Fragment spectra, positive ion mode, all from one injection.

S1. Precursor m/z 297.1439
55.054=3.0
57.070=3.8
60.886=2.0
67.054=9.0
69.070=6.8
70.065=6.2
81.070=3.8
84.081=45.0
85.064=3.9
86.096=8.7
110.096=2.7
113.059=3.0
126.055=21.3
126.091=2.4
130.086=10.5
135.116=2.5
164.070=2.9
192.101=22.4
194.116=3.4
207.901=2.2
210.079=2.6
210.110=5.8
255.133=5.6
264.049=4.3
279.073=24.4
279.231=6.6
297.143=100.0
Likely formula C14H20N2O5 ([M+H]+, ion C14H21N2O5+). Class: Carboxylic acids and derivatives. It comes off at 1.4 min.
Assigned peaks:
297.143: C14H21N2O5+ precursor
255.133: C12H19N2O4+ (loss of C2H2O)
192.101: C11H14NO2+
164.070: C9H10NO2+
135.116: C10H15+
130.086: C6H12NO2+
126.091: C7H12NO+
126.055: C6H8NO2+
113.059: C6H9O2+
110.096: C7H12N+
86.096: C5H12N+
85.064: C5H9O+
84.081: C5H10N+
81.070: C6H9+
70.065: C4H8N+
69.070: C5H9+
67.054: C5H7+
57.070: C4H9+
55.054: C4H7+
Candidates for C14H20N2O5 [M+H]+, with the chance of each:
CC(=O)NC(CCCCn1ccc(=O)c(O)c1C)C(=O)O (in silico), p=0.10
CC(=O)NC(CCCCn1cc(O)c(=O)cc1C)C(=O)O (in silico), p=0.07
not listed, p=0.83

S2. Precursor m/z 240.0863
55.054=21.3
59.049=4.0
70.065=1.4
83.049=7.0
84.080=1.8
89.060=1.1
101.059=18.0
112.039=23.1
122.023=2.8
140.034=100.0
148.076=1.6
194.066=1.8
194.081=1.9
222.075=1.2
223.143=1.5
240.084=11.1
Likely formula C11H13NO5 ([M+H]+, ion C11H14NO5+). It comes off at 1.4 min.
Assigned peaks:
240.084: C11H14NO5+ precursor
140.034: C6H6NO3+
112.039: C5H6NO2+
101.059: C5H9O2+
83.049: C5H7O+
59.049: C3H7O+
55.054: C4H7+

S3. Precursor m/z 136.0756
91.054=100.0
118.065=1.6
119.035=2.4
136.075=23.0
The ion is C8H10NO+. It comes off at 1.4 min.
Assigned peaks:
136.075: C8H10NO+ precursor
91.054: C7H7+ (loss of CH3NO)

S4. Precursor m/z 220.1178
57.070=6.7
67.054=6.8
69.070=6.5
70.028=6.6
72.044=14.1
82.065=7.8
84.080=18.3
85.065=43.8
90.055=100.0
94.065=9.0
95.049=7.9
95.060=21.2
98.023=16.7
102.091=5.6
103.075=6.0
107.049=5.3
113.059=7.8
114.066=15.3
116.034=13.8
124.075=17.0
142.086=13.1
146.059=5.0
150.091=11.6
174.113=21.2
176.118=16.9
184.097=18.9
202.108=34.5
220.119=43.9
Formula C9H17NO5, ion [M+H]+. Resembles pantothenic acid (CC(C)(CO)C(O)C(=O)NCCC(=O)O) but not peak for peak; possibly an isomer. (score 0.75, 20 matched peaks). It comes off at 1.4 min.
Assigned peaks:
220.119: C9H18NO5+ precursor
202.108: C9H16NO4+ (loss of H2O)
184.097: C9H14NO3+ (loss of 2 H2O)
174.113: C8H16NO3+ (loss of CH2O2)
142.086: C7H12NO2+ (loss of C2H6O3)
124.075: C7H10NO+ (loss of C2H8O4)
116.034: C4H6NO3+
113.059: C6H9O2+
103.075: C5H11O2+
98.023: C4H4NO2+
95.049: C6H7O+
90.055: C3H8NO2+
85.065: C5H9O+
72.044: C3H6NO+
70.028: C3H4NO+
69.070: C5H9+
67.054: C5H7+
57.070: C4H9+

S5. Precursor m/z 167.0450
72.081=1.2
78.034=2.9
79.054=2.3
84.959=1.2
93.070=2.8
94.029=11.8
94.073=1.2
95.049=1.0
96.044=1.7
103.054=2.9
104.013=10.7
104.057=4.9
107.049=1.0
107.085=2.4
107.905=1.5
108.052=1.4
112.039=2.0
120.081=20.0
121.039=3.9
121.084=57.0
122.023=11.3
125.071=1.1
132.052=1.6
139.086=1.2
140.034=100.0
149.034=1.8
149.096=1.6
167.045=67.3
Likely formula C7H6N2O3 ([M+H]+, ion C7H7N2O3+). Class: Pyridines and derivatives. It comes off at 1.4 min.
Assigned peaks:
167.045: C7H7N2O3+ precursor
140.034: C6H6NO3+ (loss of HCN)
122.023: C6H4NO2+ (loss of CH3NO)
94.029: C5H4NO+ (loss of C2H3NO2)
Candidates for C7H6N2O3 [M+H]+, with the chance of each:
6-carbamoylpyridine-2-carboxylic acid, NC(=O)c1cccc(C(=O)O)n1, p=0.14
2-carbamoylpyridine-4-carboxylic acid, NC(=O)c1cc(C(=O)O)ccn1, p=0.05
not listed, p=0.81

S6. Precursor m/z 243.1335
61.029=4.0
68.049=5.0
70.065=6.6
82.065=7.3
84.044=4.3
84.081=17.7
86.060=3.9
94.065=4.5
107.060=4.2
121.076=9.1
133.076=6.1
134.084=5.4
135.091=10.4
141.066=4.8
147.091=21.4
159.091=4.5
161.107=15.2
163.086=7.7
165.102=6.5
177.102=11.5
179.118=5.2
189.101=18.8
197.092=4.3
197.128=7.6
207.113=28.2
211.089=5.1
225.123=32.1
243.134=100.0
Likely formula C11H18N2O4 ([M+H]+, ion C11H19N2O4+). It comes off at 1.4 min.
Assigned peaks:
243.134: C11H19N2O4+ precursor
225.123: C11H17N2O3+ (loss of H2O)
207.113: C11H15N2O2+ (loss of 2 H2O)
197.128: C10H17N2O2+ (loss of CH2O2)
197.092: C9H13N2O3+ (loss of C2H6O)
189.101: C11H13N2O+ (loss of 3 H2O)
177.102: C10H13N2O+ (loss of CH6O3)
165.102: C9H13N2O+ (loss of C2H6O3)
163.086: C9H11N2O+ (loss of C2H8O3)
161.107: C10H13N2+ (loss of CH6O4)
159.091: C10H11N2+ (loss of CH8O4)
147.091: C9H11N2+ (loss of C2H8O4)
141.066: C6H9N2O2+
135.091: C8H11N2+
134.084: C8H10N2+•
133.076: C8H9N2+
121.076: C7H9N2+
107.060: C6H7N2+
94.065: C6H8N+
86.060: C4H8NO+
84.081: C5H10N+
84.044: C4H6NO+
82.065: C5H8N+
70.065: C4H8N+
68.049: C4H6N+
61.029: C2H5O2+

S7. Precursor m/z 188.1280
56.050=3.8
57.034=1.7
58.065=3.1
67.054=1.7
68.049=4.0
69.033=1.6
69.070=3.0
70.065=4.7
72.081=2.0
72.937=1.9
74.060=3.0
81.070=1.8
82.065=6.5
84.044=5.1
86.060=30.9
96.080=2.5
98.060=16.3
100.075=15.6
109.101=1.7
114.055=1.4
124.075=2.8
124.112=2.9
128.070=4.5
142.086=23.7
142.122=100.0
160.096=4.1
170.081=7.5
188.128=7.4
Likely formula C9H17NO3 ([M+H]+, ion C9H18NO3+). It comes off at 1.4 min.
Assigned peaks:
188.128: C9H18NO3+ precursor
160.096: C7H14NO3+ (loss of C2H4)
142.122: C8H16NO+ (loss of CH2O2)
142.086: C7H12NO2+ (loss of C2H6O)
128.070: C6H10NO2+ (loss of C3H8O)
100.075: C5H10NO+ (loss of C4H8O2)
98.060: C5H8NO+ (loss of C4H10O2)
86.060: C4H8NO+
84.044: C4H6NO+
82.065: C5H8N+
70.065: C4H8N+
68.049: C4H6N+
Candidates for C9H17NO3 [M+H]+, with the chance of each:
4-methyl-2-(2-oxopropylamino)pentanoic acid, CC(=O)CNC(CC(C)C)C(=O)O, p=0.20
3-methyl-2-(2-oxopropylamino)pentanoic acid, CCC(C)C(NCC(C)=O)C(=O)O, p=0.05
not listed, p=0.75

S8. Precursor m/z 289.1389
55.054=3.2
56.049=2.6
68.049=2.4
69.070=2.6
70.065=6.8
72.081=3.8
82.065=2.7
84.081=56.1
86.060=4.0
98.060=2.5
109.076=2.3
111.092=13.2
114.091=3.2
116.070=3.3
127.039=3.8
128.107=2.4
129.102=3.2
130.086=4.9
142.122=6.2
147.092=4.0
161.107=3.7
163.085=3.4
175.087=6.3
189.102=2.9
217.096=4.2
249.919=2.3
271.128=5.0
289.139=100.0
Likely formula C12H20N2O6 ([M+H]+, ion C12H21N2O6+). It comes off at 1.4 min.
Assigned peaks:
289.139: C12H21N2O6+ precursor
271.128: C12H19N2O5+ (loss of H2O)
217.096: C12H13N2O2+ (loss of H8O4)
189.102: C11H13N2O+
175.087: C10H11N2O+
161.107: C10H13N2+
147.092: C9H11N2+
142.122: C8H16NO+
130.086: C6H12NO2+
129.102: C6H13N2O+
128.107: C7H14NO+
127.039: C6H7O3+
116.070: C5H10NO2+
114.091: C6H12NO+
111.092: C6H11N2+
109.076: C6H9N2+
98.060: C5H8NO+
86.060: C4H8NO+
84.081: C5H10N+
82.065: C5H8N+
72.081: C4H10N+
70.065: C4H8N+
69.070: C5H9+
68.049: C4H6N+
56.049: C3H6N+
55.054: C4H7+

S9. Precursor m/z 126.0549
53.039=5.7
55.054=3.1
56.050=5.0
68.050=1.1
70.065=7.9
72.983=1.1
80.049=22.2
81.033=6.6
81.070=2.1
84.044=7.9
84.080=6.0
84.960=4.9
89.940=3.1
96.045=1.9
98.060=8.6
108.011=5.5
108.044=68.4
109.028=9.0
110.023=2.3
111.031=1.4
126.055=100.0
The ion is C6H8NO2+. May be an in-source fragment. It comes off at 1.4 min.
Assigned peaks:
126.055: C6H8NO2+ precursor
109.028: C6H5O2+ (loss of NH3)
108.044: C6H6NO+ (loss of H2O)
98.060: C5H8NO+ (loss of CO)
84.044: C4H6NO+ (loss of C2H2O)
81.033: C5H5O+ (loss of CH3NO)
80.049: C5H6N+ (loss of CH2O2)
70.065: C4H8N+ (loss of C2O2)
56.050: C3H6N+ (loss of C3H2O2)
55.054: C4H7+ (loss of C2HNO2)
53.039: C4H5+ (loss of C2H3NO2)

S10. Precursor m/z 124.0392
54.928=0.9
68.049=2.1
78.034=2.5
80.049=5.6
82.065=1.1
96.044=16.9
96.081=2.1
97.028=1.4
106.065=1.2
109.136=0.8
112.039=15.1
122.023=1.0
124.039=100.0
The ion is C6H6NO2+. It comes off at 1.4 min.
Assigned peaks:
124.039: C6H6NO2+ precursor
97.028: C5H5O2+ (loss of HCN)
96.044: C5H6NO+ (loss of CO)
80.049: C5H6N+ (loss of CO2)
78.034: C5H4N+ (loss of CH2O2)
68.049: C4H6N+ (loss of C2O2)

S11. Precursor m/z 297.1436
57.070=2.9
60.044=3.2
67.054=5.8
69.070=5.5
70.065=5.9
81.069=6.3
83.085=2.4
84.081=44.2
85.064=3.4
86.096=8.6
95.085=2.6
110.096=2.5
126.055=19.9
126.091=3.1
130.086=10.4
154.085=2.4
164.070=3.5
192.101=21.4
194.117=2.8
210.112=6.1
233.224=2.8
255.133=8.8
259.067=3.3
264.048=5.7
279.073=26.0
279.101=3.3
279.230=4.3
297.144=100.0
Likely formula C14H20N2O5 ([M+H]+, ion C14H21N2O5+). It comes off at 1.4 min.
Assigned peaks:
297.144: C14H21N2O5+ precursor
255.133: C12H19N2O4+ (loss of C2H2O)
210.112: C11H16NO3+ (loss of C3H5NO2)
194.117: C11H16NO2+
192.101: C11H14NO2+
164.070: C9H10NO2+
154.085: C8H12NO2+
130.086: C6H12NO2+
126.091: C7H12NO+
126.055: C6H8NO2+
110.096: C7H12N+
95.085: C7H11+
86.096: C5H12N+
85.064: C5H9O+
84.081: C5H10N+
83.085: C6H11+
81.069: C6H9+
70.065: C4H8N+
69.070: C5H9+
67.054: C5H7+
60.044: C2H6NO+
57.070: C4H9+
Candidates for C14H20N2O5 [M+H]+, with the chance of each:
CC(=O)NC(CCCCn1ccc(=O)c(O)c1C)C(=O)O (in silico), p=0.10
CC(=O)NC(CCCCn1cc(O)c(=O)cc1C)C(=O)O (in silico), p=0.07
not listed, p=0.83

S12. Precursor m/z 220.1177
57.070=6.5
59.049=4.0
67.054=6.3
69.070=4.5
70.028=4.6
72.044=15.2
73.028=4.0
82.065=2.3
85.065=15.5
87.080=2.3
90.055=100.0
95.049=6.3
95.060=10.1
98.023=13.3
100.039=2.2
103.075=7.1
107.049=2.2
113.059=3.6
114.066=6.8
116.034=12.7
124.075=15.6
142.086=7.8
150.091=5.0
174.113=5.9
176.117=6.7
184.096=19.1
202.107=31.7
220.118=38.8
Putatively pantothenic acid (C9H17NO5, [M+H]+): OCC(C)(C)C(O)C(=O)NCCC(=O)O. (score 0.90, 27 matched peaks). It comes off at 1.4 min.
Assigned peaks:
220.118: C9H18NO5+ precursor
202.107: C9H16NO4+ (loss of H2O)
184.096: C9H14NO3+ (loss of 2 H2O)
174.113: C8H16NO3+ (loss of CH2O2)
142.086: C7H12NO2+ (loss of C2H6O3)
124.075: C7H10NO+ (loss of C2H8O4)
116.034: C4H6NO3+ (piece *C(=O)NCCC(=O)O)
113.059: C6H9O2+
103.075: C5H11O2+ (piece *C(O)C(C)(C)CO)
100.039: C4H6NO2+
98.023: C4H4NO2+
95.049: C6H7O+
90.055: C3H8NO2+
87.080: C5H11O+
85.065: C5H9O+
73.028: C3H5O2+
72.044: C3H6NO+
70.028: C3H4NO+
69.070: C5H9+
67.054: C5H7+
59.049: C3H7O+
57.070: C4H9+

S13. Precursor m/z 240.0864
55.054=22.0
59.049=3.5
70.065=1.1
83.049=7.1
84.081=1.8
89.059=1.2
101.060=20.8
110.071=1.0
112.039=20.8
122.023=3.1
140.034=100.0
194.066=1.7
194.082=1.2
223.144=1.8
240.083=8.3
Likely formula C11H13NO5 ([M+H]+, ion C11H14NO5+). It comes off at 1.4 min.
Assigned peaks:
140.034: C6H6NO3+
112.039: C5H6NO2+
101.060: C5H9O2+
83.049: C5H7O+
55.054: C4H7+

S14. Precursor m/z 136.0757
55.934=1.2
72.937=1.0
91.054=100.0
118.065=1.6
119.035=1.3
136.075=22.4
The ion is C8H10NO+. Class: Benzene and substituted derivatives. It comes off at 1.4 min.
Assigned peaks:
136.075: C8H10NO+ precursor
91.054: C7H7+ (loss of CH3NO)

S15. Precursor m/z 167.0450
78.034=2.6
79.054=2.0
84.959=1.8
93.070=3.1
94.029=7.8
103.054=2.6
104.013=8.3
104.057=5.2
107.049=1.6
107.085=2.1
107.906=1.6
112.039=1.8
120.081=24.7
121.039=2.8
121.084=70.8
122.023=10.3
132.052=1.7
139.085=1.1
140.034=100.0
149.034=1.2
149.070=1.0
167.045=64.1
Likely formula C7H6N2O3 ([M+H]+, ion C7H7N2O3+). It comes off at 1.5 min.
Assigned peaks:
167.045: C7H7N2O3+ precursor
140.034: C6H6NO3+ (loss of HCN)
122.023: C6H4NO2+ (loss of CH3NO)
94.029: C5H4NO+ (loss of C2H3NO2)
Candidates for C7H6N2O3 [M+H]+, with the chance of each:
6-carbamoylpyridine-2-carboxylic acid, NC(=O)c1cccc(C(=O)O)n1, p=0.14
2-carbamoylpyridine-4-carboxylic acid, NC(=O)c1cc(C(=O)O)ccn1, p=0.05
not listed, p=0.81

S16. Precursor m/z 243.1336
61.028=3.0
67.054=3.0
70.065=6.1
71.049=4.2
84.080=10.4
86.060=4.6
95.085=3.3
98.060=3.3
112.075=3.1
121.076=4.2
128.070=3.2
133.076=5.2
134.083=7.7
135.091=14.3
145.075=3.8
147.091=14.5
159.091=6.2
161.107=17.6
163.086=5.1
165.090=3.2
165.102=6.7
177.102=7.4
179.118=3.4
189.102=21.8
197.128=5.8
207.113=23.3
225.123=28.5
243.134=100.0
Likely formula C11H18N2O4 ([M+H]+, ion C11H19N2O4+). It comes off at 1.5 min.
Assigned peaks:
243.134: C11H19N2O4+ precursor
225.123: C11H17N2O3+ (loss of H2O)
207.113: C11H15N2O2+ (loss of 2 H2O)
197.128: C10H17N2O2+ (loss of CH2O2)
189.102: C11H13N2O+ (loss of 3 H2O)
179.118: C10H15N2O+ (loss of CH2O2 + H2O)
177.102: C10H13N2O+ (loss of CH6O3)
165.102: C9H13N2O+ (loss of C2H6O3)
165.090: C10H13O2+ (loss of CH6N2O2)
163.086: C9H11N2O+ (loss of C2H8O3)
161.107: C10H13N2+ (loss of CH6O4)
159.091: C10H11N2+ (loss of CH8O4)
147.091: C9H11N2+ (loss of C2H8O4)
145.075: C9H9N2+ (loss of C2H10O4)
135.091: C8H11N2+
134.083: C8H10N2+•
133.076: C8H9N2+
128.070: C6H10NO2+
121.076: C7H9N2+
112.075: C6H10NO+
98.060: C5H8NO+
95.085: C7H11+
86.060: C4H8NO+
84.080: C5H10N+
71.049: C4H7O+
70.065: C4H8N+
67.054: C5H7+
61.028: C2H5O2+

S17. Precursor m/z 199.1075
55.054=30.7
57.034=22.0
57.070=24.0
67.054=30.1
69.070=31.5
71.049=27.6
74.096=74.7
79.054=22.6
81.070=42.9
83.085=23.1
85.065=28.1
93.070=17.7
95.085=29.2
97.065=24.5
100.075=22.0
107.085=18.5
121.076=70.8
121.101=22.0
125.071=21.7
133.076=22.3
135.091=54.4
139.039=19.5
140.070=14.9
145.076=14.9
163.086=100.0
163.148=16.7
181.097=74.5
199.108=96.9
Likely formula C9H14N2O3 ([M+H]+, ion C9H15N2O3+). It comes off at 1.5 min.
Assigned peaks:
199.108: C9H15N2O3+ precursor
181.097: C9H13N2O2+ (loss of H2O)
163.086: C9H11N2O+ (loss of 2 H2O)
145.076: C9H9N2+ (loss of 3 H2O)
140.070: C7H10NO2+ (loss of C2H5NO)
139.039: C7H7O3+ (loss of C2H8N2)
135.091: C8H11N2+ (loss of CH2O2 + H2O)
133.076: C8H9N2+ (loss of CH6O3)
125.071: C6H9N2O+ (loss of C3H6O2)
121.076: C7H9N2+ (loss of C2H6O3)
107.085: C8H11+ (loss of CH4N2O3)
100.075: C5H10NO+ (loss of C4H5NO2)
97.065: C6H9O+
95.085: C7H11+
93.070: C7H9+
85.065: C5H9O+
83.085: C6H11+
81.070: C6H9+
79.054: C6H7+
74.096: C4H12N+
71.049: C4H7O+
69.070: C5H9+
67.054: C5H7+
57.070: C4H9+
57.034: C3H5O+
55.054: C4H7+
Candidates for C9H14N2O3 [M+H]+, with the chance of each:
2-Methyl-3-(2',3',4'-trihydroxybutyl)pyrazine, Cc1nccnc1CC(O)C(O)CO, p=0.28
4-(6-methylpyrazin-2-yl)butane-1,2,3-triol, Cc1cncc(CC(O)C(O)CO)n1, p=0.12
not listed, p=0.60

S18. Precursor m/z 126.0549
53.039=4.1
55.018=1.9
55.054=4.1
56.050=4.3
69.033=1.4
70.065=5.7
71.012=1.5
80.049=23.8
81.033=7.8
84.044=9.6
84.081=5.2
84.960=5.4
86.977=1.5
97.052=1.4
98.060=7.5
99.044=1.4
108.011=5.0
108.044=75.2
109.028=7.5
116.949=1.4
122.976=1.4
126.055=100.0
The ion is C6H8NO2+. May be an in-source fragment. It comes off at 1.5 min.
Assigned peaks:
126.055: C6H8NO2+ precursor
109.028: C6H5O2+ (loss of NH3)
108.044: C6H6NO+ (loss of H2O)
98.060: C5H8NO+ (loss of CO)
84.044: C4H6NO+ (loss of C2H2O)
81.033: C5H5O+ (loss of CH3NO)
80.049: C5H6N+ (loss of CH2O2)
70.065: C4H8N+ (loss of C2O2)
56.050: C3H6N+ (loss of C3H2O2)
55.054: C4H7+ (loss of C2HNO2)
53.039: C4H5+ (loss of C2H3NO2)

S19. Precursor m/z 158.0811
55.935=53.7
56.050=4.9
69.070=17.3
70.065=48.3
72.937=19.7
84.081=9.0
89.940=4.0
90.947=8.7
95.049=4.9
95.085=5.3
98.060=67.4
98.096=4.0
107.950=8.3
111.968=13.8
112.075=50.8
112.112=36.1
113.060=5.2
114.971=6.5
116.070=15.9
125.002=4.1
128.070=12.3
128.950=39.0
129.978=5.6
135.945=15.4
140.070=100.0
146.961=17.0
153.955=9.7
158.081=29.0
The ion is C7H12NO3+. It comes off at 1.5 min.
Assigned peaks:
158.081: C7H12NO3+ precursor
140.070: C7H10NO2+ (loss of H2O)
128.070: C6H10NO2+ (loss of CH2O)
116.070: C5H10NO2+ (loss of C2H2O)
113.060: C6H9O2+ (loss of CH3NO)
112.075: C6H10NO+ (loss of CH2O2)
98.060: C5H8NO+ (loss of C2H4O2)
95.049: C6H7O+ (loss of CH5NO2)
84.081: C5H10N+ (loss of C2H2O3)
70.065: C4H8N+ (loss of C3H4O3)
69.070: C5H9+ (loss of C2H3NO3)
56.050: C3H6N+

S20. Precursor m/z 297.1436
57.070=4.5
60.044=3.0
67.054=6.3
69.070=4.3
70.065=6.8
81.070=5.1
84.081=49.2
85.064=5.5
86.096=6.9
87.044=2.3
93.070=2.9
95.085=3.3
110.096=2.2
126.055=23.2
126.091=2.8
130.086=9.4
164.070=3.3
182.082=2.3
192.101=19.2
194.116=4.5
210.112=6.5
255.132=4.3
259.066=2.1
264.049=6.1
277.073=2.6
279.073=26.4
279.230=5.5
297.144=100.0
Likely formula C14H20N2O5 ([M+H]+, ion C14H21N2O5+). It comes off at 1.5 min.
Assigned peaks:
297.144: C14H21N2O5+ precursor
210.112: C11H16NO3+ (loss of C3H5NO2)
194.116: C11H16NO2+
192.101: C11H14NO2+
164.070: C9H10NO2+
130.086: C6H12NO2+
126.091: C7H12NO+
126.055: C6H8NO2+
110.096: C7H12N+
95.085: C7H11+
93.070: C7H9+
87.044: C4H7O2+
86.096: C5H12N+
85.064: C5H9O+
84.081: C5H10N+
81.070: C6H9+
70.065: C4H8N+
69.070: C5H9+
67.054: C5H7+
60.044: C2H6NO+
57.070: C4H9+
Candidates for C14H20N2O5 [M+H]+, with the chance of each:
CC(=O)NC(CCCCn1ccc(=O)c(O)c1C)C(=O)O (in silico), p=0.10
CC(=O)NC(CCCCn1cc(O)c(=O)cc1C)C(=O)O (in silico), p=0.07
not listed, p=0.83

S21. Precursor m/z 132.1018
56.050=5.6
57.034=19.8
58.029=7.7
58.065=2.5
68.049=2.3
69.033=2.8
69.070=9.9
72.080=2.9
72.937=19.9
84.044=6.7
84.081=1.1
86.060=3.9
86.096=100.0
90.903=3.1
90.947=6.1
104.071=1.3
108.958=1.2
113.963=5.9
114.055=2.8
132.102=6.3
Likely formula C6H13NO2 ([M+H]+, ion C6H14NO2+). It comes off at 1.5 min.
Assigned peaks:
132.102: C6H14NO2+ precursor
86.096: C5H12N+ (loss of CH2O2)
84.044: C4H6NO+ (loss of C2H8O)
69.070: C5H9+ (loss of CH5NO2)
58.029: C2H4NO+ (loss of C4H10O)
57.034: C3H5O+ (loss of C3H9NO)
56.050: C3H6N+ (loss of C3H8O2)
Candidates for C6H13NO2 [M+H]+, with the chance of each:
Leucine, CC(C)CC(N)C(=O)O, p=0.33
Isoleucine, CCC(C)C(N)C(=O)O, p=0.14
not listed, p=0.53

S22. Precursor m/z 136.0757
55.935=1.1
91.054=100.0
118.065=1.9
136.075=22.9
The ion is C8H10NO+. It comes off at 1.5 min.
Assigned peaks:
136.075: C8H10NO+ precursor
91.054: C7H7+ (loss of CH3NO)

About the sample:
Organism: Mus musculus
Instrument: Q Exactive
Sample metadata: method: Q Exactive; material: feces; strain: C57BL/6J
Data set: Hyperglycemic Gut Antibiotic Resilience
MassIVE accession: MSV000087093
